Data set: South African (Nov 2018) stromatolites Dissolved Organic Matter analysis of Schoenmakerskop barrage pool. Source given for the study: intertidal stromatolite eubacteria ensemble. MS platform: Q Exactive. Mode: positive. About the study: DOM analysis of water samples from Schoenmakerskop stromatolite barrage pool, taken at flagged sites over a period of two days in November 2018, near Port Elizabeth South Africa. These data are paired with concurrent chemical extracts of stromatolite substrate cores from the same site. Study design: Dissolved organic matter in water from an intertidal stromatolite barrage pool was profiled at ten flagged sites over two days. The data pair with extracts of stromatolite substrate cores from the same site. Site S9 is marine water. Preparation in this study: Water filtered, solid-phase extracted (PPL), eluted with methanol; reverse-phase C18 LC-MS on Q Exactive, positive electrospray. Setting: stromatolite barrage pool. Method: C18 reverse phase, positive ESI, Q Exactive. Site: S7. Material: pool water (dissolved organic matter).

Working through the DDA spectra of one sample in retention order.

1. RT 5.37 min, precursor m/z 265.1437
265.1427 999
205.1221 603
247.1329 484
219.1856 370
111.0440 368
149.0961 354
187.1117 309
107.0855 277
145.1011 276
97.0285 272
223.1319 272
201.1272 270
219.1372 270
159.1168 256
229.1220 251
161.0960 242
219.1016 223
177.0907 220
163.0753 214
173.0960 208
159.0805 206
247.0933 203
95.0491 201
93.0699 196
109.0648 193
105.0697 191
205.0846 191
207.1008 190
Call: Composition C15H21O4+; not identified further.
Fragment ions: 93.0699 C7H9+ (C8H12O4 lost); 95.0491 C6H7O+ (C9H14O3 lost); 97.0285 C5H5O2+ (C10H16O2 lost); 105.0697 C8H9+ (C7H12O4 lost); 107.0855 C8H11+ (C7H10O4 lost); 109.0648 C7H9O+ (C8H12O3 lost); 111.0440 C6H7O2+ (C9H14O2 lost); 149.0961 C10H13O+ (C5H8O3 lost); 159.0805 C11H11O+ (C4H10O3 lost); 159.1168 C12H15+ (C3H6O4 lost); 161.0960 C11H13O+ (C4H8O3 lost); 163.0753 C10H11O2+ (C5H10O2 lost); 173.0960 C12H13O+ (C3H8O3 lost); 177.0907 C11H13O2+ (C4H8O2 lost); 187.1117 C13H15O+ (C2H6O3 lost); 201.1272 C14H17O+ (CH2O2 + H2O lost); 205.1221 C13H17O2+ (C2H4O2 lost); 207.1008 C12H15O3+ (C3H6O lost); 219.1016 C13H15O3+ (C2H6O lost); 219.1372 C14H19O2+ (CH2O2 lost); 223.1319 C13H19O3+ (C2H2O lost); 229.1220 C15H17O2+ (2 H2O lost); 247.1329 C15H19O3+ (H2O lost); 265.1427 C15H21O4+ precursor
Structure candidates for C15H22O5 [M+H-H2O]+, most likely first: artemisinin, CC1CCC2C(C)C(=O)OC3OC4(C)CCC1C32OO4 0.16; none of these 0.84

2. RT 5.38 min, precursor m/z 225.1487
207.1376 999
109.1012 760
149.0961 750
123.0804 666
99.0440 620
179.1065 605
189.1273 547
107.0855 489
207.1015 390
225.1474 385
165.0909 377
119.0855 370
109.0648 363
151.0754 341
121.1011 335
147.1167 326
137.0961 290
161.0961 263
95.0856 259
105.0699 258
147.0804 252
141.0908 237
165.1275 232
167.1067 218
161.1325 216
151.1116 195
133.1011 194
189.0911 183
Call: Composition C13H21O3+; not identified further.
Fragment ions: 95.0856 C7H11+ (C6H10O3 lost); 99.0440 C5H7O2+ (C8H14O lost); 105.0699 C8H9+ (C5H12O3 lost); 107.0855 C8H11+ (C5H10O3 lost); 109.0648 C7H9O+ (C6H12O2 lost); 109.1012 C8H13+ (C5H8O3 lost); 119.0855 C9H11+ (C4H10O3 lost); 137.0961 C9H13O+ (C4H8O2 lost); 141.0908 C8H13O2+ (C5H8O lost); 147.0804 C10H11O+ (C3H10O2 lost); 147.1167 C11H15+ (C2H6O3 lost); 149.0961 C10H13O+ (C3H8O2 lost); 151.0754 C9H11O2+ (C4H10O lost); 151.1116 C10H15O+ (C3H6O2 lost); 161.0961 C11H13O+ (C2H8O2 lost); 161.1325 C12H17+ (CH2O2 + H2O lost); 165.0909 C10H13O2+ (C3H8O lost); 165.1275 C11H17O+ (C2H4O2 lost); 167.1067 C10H15O2+ (C3H6O lost); 179.1065 C11H15O2+ (C2H6O lost); 189.1273 C13H17O+ (2 H2O lost); 207.1376 C13H19O2+ (H2O lost); 225.1474 C13H21O3+ precursor

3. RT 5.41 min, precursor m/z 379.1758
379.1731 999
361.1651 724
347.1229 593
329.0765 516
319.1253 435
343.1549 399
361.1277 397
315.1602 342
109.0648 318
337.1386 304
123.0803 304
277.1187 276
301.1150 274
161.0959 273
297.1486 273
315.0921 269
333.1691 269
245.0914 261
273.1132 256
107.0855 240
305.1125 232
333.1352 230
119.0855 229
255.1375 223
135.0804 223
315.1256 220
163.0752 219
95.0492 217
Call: Ion C20H27O7+, likely [M+H]+ of C20H26O7; structure open.
Fragment ions: 95.0492 C6H7O+; 107.0855 C8H11+; 109.0648 C7H9O+; 119.0855 C9H11+; 161.0959 C11H13O+; 163.0752 C10H11O2+; 255.1375 C17H19O2+ (C3H8O5 lost); 297.1486 C19H21O3+ (CH6O4 lost); 333.1691 C19H25O5+ (CH2O2 lost); 343.1549 C20H23O5+ (2 H2O lost); 361.1651 C20H25O6+ (H2O lost); 379.1731 C20H27O7+ precursor

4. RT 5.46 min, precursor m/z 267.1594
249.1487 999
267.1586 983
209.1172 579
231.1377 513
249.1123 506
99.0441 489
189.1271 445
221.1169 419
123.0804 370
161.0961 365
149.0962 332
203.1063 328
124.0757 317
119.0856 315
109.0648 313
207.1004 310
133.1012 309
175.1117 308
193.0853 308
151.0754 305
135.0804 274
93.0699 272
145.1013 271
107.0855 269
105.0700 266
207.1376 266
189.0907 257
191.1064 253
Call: Composition C15H23O4+; not identified further.
Fragment ions: 93.0699 C7H9+ (C8H14O4 lost); 99.0441 C5H7O2+ (C10H16O2 lost); 105.0700 C8H9+ (C7H14O4 lost); 107.0855 C8H11+ (C7H12O4 lost); 109.0648 C7H9O+ (C8H14O3 lost); 119.0856 C9H11+ (C6H12O4 lost); 149.0962 C10H13O+ (C5H10O3 lost); 151.0754 C9H11O2+ (C6H12O2 lost); 161.0961 C11H13O+ (C4H10O3 lost); 175.1117 C12H15O+ (C3H8O3 lost); 189.0907 C12H13O2+ (C3H10O2 lost); 189.1271 C13H17O+ (C2H6O3 lost); 191.1064 C12H15O2+ (C3H8O2 lost); 193.0853 C11H13O3+ (C4H10O lost); 203.1063 C13H15O2+ (C2H8O2 lost); 207.1376 C13H19O2+ (C2H4O2 lost); 209.1172 C12H17O3+ (C3H6O lost); 221.1169 C13H17O3+ (C2H6O lost); 231.1377 C15H19O2+ (2 H2O lost); 249.1487 C15H21O3+ (H2O lost); 267.1586 C15H23O4+ precursor

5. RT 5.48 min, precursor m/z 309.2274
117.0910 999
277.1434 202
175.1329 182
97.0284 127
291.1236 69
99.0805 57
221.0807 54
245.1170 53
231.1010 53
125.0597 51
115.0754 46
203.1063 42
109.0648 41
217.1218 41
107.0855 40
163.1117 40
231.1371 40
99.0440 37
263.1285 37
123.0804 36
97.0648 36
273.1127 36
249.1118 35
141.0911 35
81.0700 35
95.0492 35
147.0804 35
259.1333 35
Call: Ion C15H33O6+, likely [M+H]+ of C15H32O6; structure open.
Fragment ions: 97.0284 C5H5O2+; 99.0805 C6H11O+; 107.0855 C8H11+; 109.0648 C7H9O+; 115.0754 C6H11O2+ (C9H22O4 lost); 117.0910 C6H13O2+ (C9H20O4 lost); 125.0597 C7H9O2+ (C8H24O4 lost); 175.1329 C9H19O3+ (C6H14O3 lost)

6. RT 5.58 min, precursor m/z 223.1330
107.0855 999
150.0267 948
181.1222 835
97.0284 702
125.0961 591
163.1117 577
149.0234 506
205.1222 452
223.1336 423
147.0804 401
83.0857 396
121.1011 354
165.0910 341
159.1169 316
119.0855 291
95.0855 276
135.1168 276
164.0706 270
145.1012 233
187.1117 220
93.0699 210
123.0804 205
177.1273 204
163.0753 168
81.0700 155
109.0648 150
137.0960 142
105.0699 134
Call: Composition C13H19O3+; not identified further.
Fragment ions: 81.0700 C6H9+ (C7H10O3 lost); 83.0857 C6H11+ (C7H8O3 lost); 93.0699 C7H9+ (C6H10O3 lost); 95.0855 C7H11+ (C6H8O3 lost); 97.0284 C5H5O2+ (C8H14O lost); 105.0699 C8H9+ (C5H10O3 lost); 107.0855 C8H11+ (C5H8O3 lost); 109.0648 C7H9O+ (C6H10O2 lost); 119.0855 C9H11+ (C4H8O3 lost); 125.0961 C8H13O+ (C5H6O2 lost); 135.1168 C10H15+ (C3H4O3 lost); 137.0960 C9H13O+ (C4H6O2 lost); 147.0804 C10H11O+ (C3H8O2 lost); 159.1169 C12H15+ (CH2O2 + H2O lost); 163.0753 C10H11O2+ (C3H8O lost); 163.1117 C11H15O+ (C2H4O2 lost); 165.0910 C10H13O2+ (C3H6O lost); 177.1273 C12H17O+ (CH2O2 lost); 181.1222 C11H17O2+ (C2H2O lost); 187.1117 C13H15O+ (2 H2O lost); 205.1222 C13H17O2+ (H2O lost); 223.1336 C13H19O3+ precursor

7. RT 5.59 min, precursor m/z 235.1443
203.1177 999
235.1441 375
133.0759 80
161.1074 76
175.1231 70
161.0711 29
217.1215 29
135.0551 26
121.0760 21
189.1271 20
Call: Ion C13H19N2O2+, likely [M+H]+ of C13H18N2O2; structure open.
Fragment ions: 133.0759 C8H9N2+ (C5H10O2 lost); 161.1074 C10H13N2+ (C3H6O2 lost); 175.1231 C11H15N2+ (C2H4O2 lost); 203.1177 C12H15N2O+ (CH4O lost); 235.1441 C13H19N2O2+ precursor
Structure candidates for C13H18N2O2 [M+H]+, most likely first: Fungerin, COC(=O)C=Cc1ncn(C)c1CC=C(C)C 0.09; Visoltricin, COC(=O)C=Cc1c(CC=C(C)C)ncn1C 0.04; none of these 0.87

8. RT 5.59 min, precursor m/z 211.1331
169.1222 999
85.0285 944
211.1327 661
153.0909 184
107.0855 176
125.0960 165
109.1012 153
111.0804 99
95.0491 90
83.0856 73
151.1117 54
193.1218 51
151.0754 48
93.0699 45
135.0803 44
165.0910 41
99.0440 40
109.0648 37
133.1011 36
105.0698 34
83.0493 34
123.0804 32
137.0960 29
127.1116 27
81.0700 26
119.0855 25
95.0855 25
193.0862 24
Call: Composition C12H19O3+; not identified further.
Fragment ions: 83.0856 C6H11+ (C6H8O3 lost); 85.0285 C4H5O2+ (C8H14O lost); 93.0699 C7H9+ (C5H10O3 lost); 95.0491 C6H7O+ (C6H12O2 lost); 107.0855 C8H11+ (C4H8O3 lost); 109.1012 C8H13+ (C4H6O3 lost); 111.0804 C7H11O+ (C5H8O2 lost); 125.0960 C8H13O+ (C4H6O2 lost); 151.0754 C9H11O2+ (C3H8O lost); 151.1117 C10H15O+ (C2H4O2 lost); 153.0909 C9H13O2+ (C3H6O lost); 165.0910 C10H13O2+ (C2H6O lost); 169.1222 C10H17O2+ (C2H2O lost); 193.1218 C12H17O2+ (H2O lost); 211.1327 C12H19O3+ precursor

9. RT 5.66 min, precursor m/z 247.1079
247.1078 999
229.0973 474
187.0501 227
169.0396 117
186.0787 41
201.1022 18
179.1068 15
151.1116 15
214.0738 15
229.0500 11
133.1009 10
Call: Ion C13H15N2O3+, likely [M+H]+ of C13H14N2O3; structure open.
Fragment ions: 187.0501 C10H7N2O2+ (C3H8O lost); 229.0973 C13H13N2O2+ (H2O lost); 247.1078 C13H15N2O3+ precursor

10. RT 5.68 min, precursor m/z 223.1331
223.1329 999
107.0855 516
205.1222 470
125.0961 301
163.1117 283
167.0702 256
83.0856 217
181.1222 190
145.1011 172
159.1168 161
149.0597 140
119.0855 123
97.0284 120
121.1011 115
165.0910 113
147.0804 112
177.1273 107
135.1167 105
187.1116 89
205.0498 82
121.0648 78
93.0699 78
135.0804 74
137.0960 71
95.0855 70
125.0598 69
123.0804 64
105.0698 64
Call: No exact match. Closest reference: 2-(6-hydroxy-6-methyloctyl)-2H-furan-5-one, CCC(C)(O)CCCCCC1C=CC(=O)O1 ([M+H-H2O]+ 209.1536), shifted by +13.9793 (+O -H2). Ion formula C13H19O3+. The link is tentative.
Fragment ions: 83.0856 C6H11+ (C7H8O3 lost); 93.0699 C7H9+ (C6H10O3 lost); 95.0855 C7H11+ (C6H8O3 lost); 97.0284 C5H5O2+ (C8H14O lost); 105.0698 C8H9+ (C5H10O3 lost); 107.0855 C8H11+ (C5H8O3 lost); 119.0855 C9H11+ (C4H8O3 lost); 121.0648 C8H9O+ (C5H10O2 lost); 125.0598 C7H9O2+ (C6H10O lost); 125.0961 C8H13O+ (C5H6O2 lost); 135.1167 C10H15+ (C3H4O3 lost); 137.0960 C9H13O+ (C4H6O2 lost); 147.0804 C10H11O+ (C3H8O2 lost); 149.0597 C9H9O2+ (C4H10O lost); 163.1117 C11H15O+ (C2H4O2 lost); 167.0702 C9H11O3+ (C4H8 lost); 177.1273 C12H17O+ (CH2O2 lost); 187.1116 C13H15O+ (2 H2O lost); 205.1222 C13H17O2+ (H2O lost); 223.1329 C13H19O3+ precursor

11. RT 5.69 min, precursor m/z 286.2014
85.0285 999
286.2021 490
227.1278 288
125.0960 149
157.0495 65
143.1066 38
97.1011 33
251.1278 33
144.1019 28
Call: Composition C15H28NO4+; not identified further. Likely class: Fatty Acyls.
Fragment ions: 85.0285 C4H5O2+; 125.0960 C8H13O+ (C7H15NO3 lost); 157.0495 C7H9O4+ (C8H19N lost); 227.1278 C12H19O4+ (C3H9N lost); 286.2021 C15H28NO4+ precursor

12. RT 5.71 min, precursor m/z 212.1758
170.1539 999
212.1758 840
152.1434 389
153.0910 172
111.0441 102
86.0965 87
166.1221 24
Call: Tentative composition C11H22N3O+.
Fragment ions: 86.0965 C5H12N+ (C6H10N2O lost); 152.1434 C10H18N+ (CH4N2O lost); 170.1539 C10H20NO+ (CH2N2 lost); 212.1758 C11H22N3O+ precursor

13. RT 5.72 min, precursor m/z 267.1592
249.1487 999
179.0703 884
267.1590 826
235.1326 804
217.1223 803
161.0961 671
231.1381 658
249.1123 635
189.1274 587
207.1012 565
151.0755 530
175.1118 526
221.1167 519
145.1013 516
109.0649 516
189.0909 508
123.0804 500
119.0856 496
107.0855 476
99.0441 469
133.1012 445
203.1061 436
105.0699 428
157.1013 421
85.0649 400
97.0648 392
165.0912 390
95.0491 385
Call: Composition C15H23O4+; not identified further.
Fragment ions: 85.0649 C5H9O+ (C10H14O3 lost); 95.0491 C6H7O+ (C9H16O3 lost); 97.0648 C6H9O+ (C9H14O3 lost); 99.0441 C5H7O2+ (C10H16O2 lost); 105.0699 C8H9+ (C7H14O4 lost); 107.0855 C8H11+ (C7H12O4 lost); 109.0649 C7H9O+ (C8H14O3 lost); 119.0856 C9H11+ (C6H12O4 lost); 151.0755 C9H11O2+ (C6H12O2 lost); 157.1013 C12H13+ (C3H10O4 lost); 161.0961 C11H13O+ (C4H10O3 lost); 165.0912 C10H13O2+ (C5H10O2 lost); 175.1118 C12H15O+ (C3H8O3 lost); 179.0703 C10H11O3+ (C5H12O lost); 189.0909 C12H13O2+ (C3H10O2 lost); 189.1274 C13H17O+ (C2H6O3 lost); 203.1061 C13H15O2+ (C2H8O2 lost); 207.1012 C12H15O3+ (C3H8O lost); 217.1223 C14H17O2+ (CH6O2 lost); 221.1167 C13H17O3+ (C2H6O lost); 231.1381 C15H19O2+ (2 H2O lost); 235.1326 C14H19O3+ (CH4O lost); 249.1487 C15H21O3+ (H2O lost); 267.1590 C15H23O4+ precursor

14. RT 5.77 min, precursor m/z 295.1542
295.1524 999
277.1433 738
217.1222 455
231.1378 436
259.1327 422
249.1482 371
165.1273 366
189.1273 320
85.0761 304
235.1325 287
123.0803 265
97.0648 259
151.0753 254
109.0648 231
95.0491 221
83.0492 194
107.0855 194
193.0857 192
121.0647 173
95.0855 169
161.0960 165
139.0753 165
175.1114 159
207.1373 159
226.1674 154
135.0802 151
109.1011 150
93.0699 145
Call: Ion C16H23O5+, likely [M+H]+ of C16H22O5; structure open.
Fragment ions: 83.0492 C5H7O+; 93.0699 C7H9+; 95.0491 C6H7O+; 95.0855 C7H11+; 97.0648 C6H9O+ (C10H14O4 lost); 107.0855 C8H11+ (C8H12O5 lost); 109.0648 C7H9O+ (C9H14O4 lost); 109.1011 C8H13+ (C8H10O5 lost); 121.0647 C8H9O+ (C8H14O4 lost); 139.0753 C8H11O2+ (C8H12O3 lost); 151.0753 C9H11O2+ (C7H12O3 lost); 161.0960 C11H13O+ (C5H10O4 lost); 165.1273 C11H17O+ (C5H6O4 lost); 175.1114 C12H15O+ (C4H8O4 lost); 189.1273 C13H17O+ (C3H6O4 lost); 193.0857 C11H13O3+ (C5H10O2 lost); 207.1373 C13H19O2+ (C3H4O3 lost); 217.1222 C14H17O2+ (C2H6O3 lost); 231.1378 C15H19O2+ (CH2O2 + H2O lost); 235.1325 C14H19O3+ (C2H4O2 lost); 249.1482 C15H21O3+ (CH2O2 lost); 259.1327 C16H19O3+ (2 H2O lost); 277.1433 C16H21O4+ (H2O lost); 295.1524 C16H23O5+ precursor
Structure candidates for C16H22O5 [M+H]+, most likely first: CC1=C(C=O)OC2OC3(C)CCC4C(C)CCC1C24OO3 0.12; CC=C1C(=O)OC2OC3(C)CCC4C(C)CCC1C24OO3 0.03; none of these 0.85

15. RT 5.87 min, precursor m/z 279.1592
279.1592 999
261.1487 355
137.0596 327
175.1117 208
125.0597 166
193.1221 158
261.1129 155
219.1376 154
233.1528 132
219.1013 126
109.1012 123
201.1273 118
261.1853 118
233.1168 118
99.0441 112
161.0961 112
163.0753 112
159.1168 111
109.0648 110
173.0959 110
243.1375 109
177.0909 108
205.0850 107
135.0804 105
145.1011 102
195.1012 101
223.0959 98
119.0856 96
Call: Composition C16H23O4+; not identified further.
Fragment ions: 99.0441 C5H7O2+ (C11H16O2 lost); 109.0648 C7H9O+ (C9H14O3 lost); 109.1012 C8H13+ (C8H10O4 lost); 119.0856 C9H11+ (C7H12O4 lost); 125.0597 C7H9O2+ (C9H14O2 lost); 137.0596 C8H9O2+ (C8H14O2 lost); 159.1168 C12H15+ (C4H8O4 lost); 161.0961 C11H13O+ (C5H10O3 lost); 163.0753 C10H11O2+ (C6H12O2 lost); 173.0959 C12H13O+ (C4H10O3 lost); 175.1117 C12H15O+ (C4H8O3 lost); 177.0909 C11H13O2+ (C5H10O2 lost); 193.1221 C12H17O2+ (C4H6O2 lost); 195.1012 C11H15O3+ (C5H8O lost); 201.1273 C14H17O+ (C2H6O3 lost); 205.0850 C12H13O3+ (C4H10O lost); 219.1013 C13H15O3+ (C3H8O lost); 219.1376 C14H19O2+ (C2H4O2 lost); 223.0959 C12H15O4+ (C4H8 lost); 233.1168 C14H17O3+ (C2H6O lost); 233.1528 C15H21O2+ (CH2O2 lost); 243.1375 C16H19O2+ (2 H2O lost); 261.1487 C16H21O3+ (H2O lost); 279.1592 C16H23O4+ precursor

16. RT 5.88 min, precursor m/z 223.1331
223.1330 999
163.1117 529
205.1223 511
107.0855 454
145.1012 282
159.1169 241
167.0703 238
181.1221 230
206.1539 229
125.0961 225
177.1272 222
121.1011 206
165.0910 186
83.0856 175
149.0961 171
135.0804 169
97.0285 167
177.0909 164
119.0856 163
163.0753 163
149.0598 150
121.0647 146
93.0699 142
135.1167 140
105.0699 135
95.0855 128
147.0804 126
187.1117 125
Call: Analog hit: 2-(6-hydroxy-6-methyloctyl)-2H-furan-5-one | CCC(C)(O)CCCCCC1C=CC(=O)O1 | [M+H-H2O]+ | delta +13.9793 | +O -H2. That gives C13H19O3+. The link is tentative.
Fragment ions: 83.0856 C6H11+ (C7H8O3 lost); 93.0699 C7H9+ (C6H10O3 lost); 95.0855 C7H11+ (C6H8O3 lost); 97.0285 C5H5O2+ (C8H14O lost); 105.0699 C8H9+ (C5H10O3 lost); 107.0855 C8H11+ (C5H8O3 lost); 119.0856 C9H11+ (C4H8O3 lost); 121.0647 C8H9O+ (C5H10O2 lost); 125.0961 C8H13O+ (C5H6O2 lost); 135.1167 C10H15+ (C3H4O3 lost); 147.0804 C10H11O+ (C3H8O2 lost); 149.0598 C9H9O2+ (C4H10O lost); 149.0961 C10H13O+ (C3H6O2 lost); 163.0753 C10H11O2+ (C3H8O lost); 163.1117 C11H15O+ (C2H4O2 lost); 167.0703 C9H11O3+ (C4H8 lost); 177.1272 C12H17O+ (CH2O2 lost); 187.1117 C13H15O+ (2 H2O lost); 205.1223 C13H17O2+ (H2O lost); 223.1330 C13H19O3+ precursor

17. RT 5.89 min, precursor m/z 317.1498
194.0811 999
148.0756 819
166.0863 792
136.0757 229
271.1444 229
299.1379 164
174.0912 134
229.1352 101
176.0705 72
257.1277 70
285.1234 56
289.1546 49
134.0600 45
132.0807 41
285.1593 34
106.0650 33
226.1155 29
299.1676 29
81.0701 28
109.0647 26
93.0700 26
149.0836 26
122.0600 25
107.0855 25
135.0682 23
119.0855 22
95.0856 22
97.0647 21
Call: Composition C17H21N2O4+; not identified further.
Fragment ions: 132.0807 C9H10N+ (C8H11NO4 lost); 134.0600 C8H8NO+ (C9H13NO3 lost); 136.0757 C8H10NO+ (C9H11NO3 lost); 148.0756 C9H10NO+ (C8H11NO3 lost); 166.0863 C9H12NO2+ (C8H9NO2 lost); 174.0912 C11H12NO+ (C6H9NO3 lost); 176.0705 C10H10NO2+ (C7H11NO2 lost); 194.0811 C10H12NO3+ (C7H9NO lost); 257.1277 C15H17N2O2+ (C2H4O2 lost); 271.1444 C16H19N2O2+ (CH2O2 lost); 285.1234 C16H17N2O3+ (CH4O lost); 289.1546 C16H21N2O3+ (CO lost)

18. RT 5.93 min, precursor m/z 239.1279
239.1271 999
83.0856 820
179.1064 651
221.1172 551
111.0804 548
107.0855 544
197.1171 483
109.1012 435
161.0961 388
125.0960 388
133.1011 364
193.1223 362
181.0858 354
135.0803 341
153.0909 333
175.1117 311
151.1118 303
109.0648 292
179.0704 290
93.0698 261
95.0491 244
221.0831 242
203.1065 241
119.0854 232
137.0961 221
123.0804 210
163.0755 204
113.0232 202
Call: Ion C13H19O4+, likely [M+H]+ of C13H18O4; structure open.
Fragment ions: 83.0856 C6H11+ (C7H8O4 lost); 93.0698 C7H9+ (C6H10O4 lost); 95.0491 C6H7O+ (C7H12O3 lost); 107.0855 C8H11+ (C5H8O4 lost); 109.0648 C7H9O+ (C6H10O3 lost); 109.1012 C8H13+ (C5H6O4 lost); 111.0804 C7H11O+ (C6H8O3 lost); 113.0232 C5H5O3+ (C8H14O lost); 119.0854 C9H11+ (C4H8O4 lost); 125.0960 C8H13O+ (C5H6O3 lost); 137.0961 C9H13O+ (C4H6O3 lost); 151.1118 C10H15O+ (C3H4O3 lost); 153.0909 C9H13O2+ (C4H6O2 lost); 161.0961 C11H13O+ (C2H6O3 lost); 163.0755 C10H11O2+ (C3H8O2 lost); 175.1117 C12H15O+ (CH2O2 + H2O lost); 179.0704 C10H11O3+ (C3H8O lost); 179.1064 C11H15O2+ (C2H4O2 lost); 181.0858 C10H13O3+ (C3H6O lost); 193.1223 C12H17O2+ (CH2O2 lost); 197.1171 C11H17O3+ (C2H2O lost); 203.1065 C13H15O2+ (2 H2O lost); 221.1172 C13H17O3+ (H2O lost); 239.1271 C13H19O4+ precursor

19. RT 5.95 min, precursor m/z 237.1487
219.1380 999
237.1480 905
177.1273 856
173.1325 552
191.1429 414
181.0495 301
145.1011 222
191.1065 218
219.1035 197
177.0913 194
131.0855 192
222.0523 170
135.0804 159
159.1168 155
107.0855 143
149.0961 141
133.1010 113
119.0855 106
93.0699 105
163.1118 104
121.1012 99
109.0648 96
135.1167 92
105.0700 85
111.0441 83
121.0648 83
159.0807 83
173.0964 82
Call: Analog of parthenolide (C=C1C(=O)OC2C1CCC(C)=CCCC1(C)OC21); mass difference -12.0000, -C. Likely C14H20O3, observed as [M+H]+. Treat the relationship as a lead only.
Fragment ions: 93.0699 C7H9+ (C7H12O3 lost); 105.0700 C8H9+ (C6H12O3 lost); 107.0855 C8H11+ (C6H10O3 lost); 109.0648 C7H9O+ (C7H12O2 lost); 119.0855 C9H11+ (C5H10O3 lost); 121.0648 C8H9O+ (C6H12O2 lost); 131.0855 C10H11+ (C4H10O3 lost); 135.1167 C10H15+ (C4H6O3 lost); 149.0961 C10H13O+ (C4H8O2 lost); 159.0807 C11H11O+ (C3H10O2 lost); 159.1168 C12H15+ (C2H6O3 lost); 163.1118 C11H15O+ (C3H6O2 lost); 173.0964 C12H13O+ (C2H8O2 lost); 173.1325 C13H17+ (CH2O2 + H2O lost); 177.0913 C11H13O2+ (C3H8O lost); 177.1273 C12H17O+ (C2H4O2 lost); 191.1065 C12H15O2+ (C2H6O lost); 191.1429 C13H19O+ (CH2O2 lost); 219.1380 C14H19O2+ (H2O lost); 237.1480 C14H21O3+ precursor

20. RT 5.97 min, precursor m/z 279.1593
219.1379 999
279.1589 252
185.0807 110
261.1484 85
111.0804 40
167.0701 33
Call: Composition C16H23O4+; not identified further.
Fragment ions: 111.0804 C7H11O+ (C9H12O3 lost); 185.0807 C9H13O4+ (C7H10 lost); 219.1379 C14H19O2+ (C2H4O2 lost); 261.1484 C16H21O3+ (H2O lost); 279.1589 C16H23O4+ precursor
